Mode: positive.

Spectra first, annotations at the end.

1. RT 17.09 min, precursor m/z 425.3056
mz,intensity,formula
67.0541,10,C5H7+
69.0696,23,C5H9+
79.0539,11,C6H7+
81.0695,100,C6H9+
89.0594,40,
90.0630,11,
93.0700,21,C7H9+
95.0852,55,C7H11+
99.9230,8,
107.0853,15,C8H11+
109.1008,35,C8H13+
121.1011,21,C9H13+
123.1165,13,C9H15+
133.0855,23,
135.1162,16,C10H15+
141.0547,8,C7H9O3+
149.1321,14,C11H17+
167.0701,93,C9H11O3+
2. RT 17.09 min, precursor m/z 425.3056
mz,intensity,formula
55.0542,4,C4H7+
67.0541,12,C5H7+
69.0698,21,C5H9+
79.0541,7,C6H7+
81.0697,100,C6H9+
83.0854,6,C6H11+
93.0697,16,C7H9+
95.0854,51,C7H11+
97.1010,5,C7H13+
107.0854,16,C8H11+
109.1010,32,C8H13+
119.0854,5,C9H11+
121.1010,18,C9H13+
123.1167,13,C9H15+
135.1167,13,C10H15+
137.1323,9,C10H17+
141.0545,9,C7H9O3+
147.1167,5,C11H15+
149.1324,16,C11H17+
151.0752,7,C9H11O2+
163.1481,5,C12H19+
165.0546,5,C9H9O3+
167.0702,90,C9H11O3+
181.0858,5,C10H13O3+
191.0701,5,C11H11O3+
205.0858,5,C12H13O3+
207.1016,9,C12H15O3+
215.1067,4,C14H15O2+
3. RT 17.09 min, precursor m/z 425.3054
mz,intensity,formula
55.0542,5,C4H7+
67.0539,12,C5H7+
69.0695,27,C5H9+
79.0539,9,C6H7+
81.0695,100,C6H9+
83.0854,6,C6H11+
89.0595,6,
93.0695,20,C7H9+
95.0852,55,C7H11+
107.0853,16,C8H11+
109.1009,31,C8H13+
121.1009,19,C9H13+
123.1166,11,C9H15+
135.1166,10,C10H15+
137.1324,8,C10H17+
141.0545,8,C7H9O3+
147.1165,5,C11H15+
149.1322,15,C11H17+
151.0756,8,C9H11O2+
161.1328,5,C12H17+
163.1478,6,C12H19+
167.0703,94,C9H11O3+
170.1543,6,
181.0858,7,C10H13O3+
191.0703,5,C11H11O3+
193.0861,5,C11H13O3+
205.0854,8,C12H13O3+
207.1021,7,C12H15O3+
4. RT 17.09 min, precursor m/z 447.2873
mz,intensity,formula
187.0365,100,C9H8NaO3+
5. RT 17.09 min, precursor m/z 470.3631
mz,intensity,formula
67.0539,8,C5H7+
69.0696,21,C5H9+
79.0539,7,C6H7+
81.0696,100,C6H9+
83.0852,7,C6H11+
93.0696,8,C7H9+
95.0852,48,C7H11+
107.0851,12,C8H11+
109.1009,25,C8H13+
121.1009,19,C9H13+
123.1165,14,C9H15+
135.1167,12,C10H15+
137.1322,14,C10H17+
141.0546,12,C7H9O3+
149.1323,17,C11H17+
151.0751,5,C9H11O2+
163.1483,6,C12H19+
165.0546,5,C9H9O3+
167.0703,65,C9H11O3+
181.0860,5,C10H13O3+
193.0857,4,C11H13O3+
205.0864,5,C12H13O3+
207.1015,9,C12H15O3+
215.1071,5,C14H15O2+
221.1174,4,C13H17O3+
6. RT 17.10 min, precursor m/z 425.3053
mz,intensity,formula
55.0540,4,C4H7+
67.0539,12,C5H7+
69.0695,20,C5H9+
79.0539,9,C6H7+
81.0696,100,C6H9+
83.0852,7,C6H11+
93.0696,17,C7H9+
95.0852,51,C7H11+
97.1009,4,C7H13+
107.0852,16,C8H11+
109.1009,35,C8H13+
119.0853,5,C9H11+
121.1009,19,C9H13+
123.1166,15,C9H15+
135.1166,13,C10H15+
137.1323,9,C10H17+
141.0545,10,C7H9O3+
149.1324,17,C11H17+
151.0752,7,C9H11O2+
163.1481,5,C12H19+
165.0546,4,C9H9O3+
167.0703,94,C9H11O3+
181.0860,6,C10H13O3+
191.0703,5,C11H11O3+
205.0861,6,C12H13O3+
207.1018,9,C12H15O3+
215.1073,5,

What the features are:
1 (425.3056): Composition C28H41O3+; not identified further. Estimated probability 0.99.
2 (425.3056): Composition C28H41O3+; not identified further. Class: Prenol lipids. Estimated probability 1.00.
3 (425.3054): Composition C28H41O3+; not identified further. Class: Prenol lipids. Estimated probability 1.00.
4 (447.2873): Composition C28H40NaO3+; not identified further. Another ion of the same compound would help confirm this.
5 (470.3631): Composition C30H48NO3+; not identified further. Estimated probability 1.00.
6 (425.3053): Composition C28H41O3+; not identified further. Class: Prenol lipids.
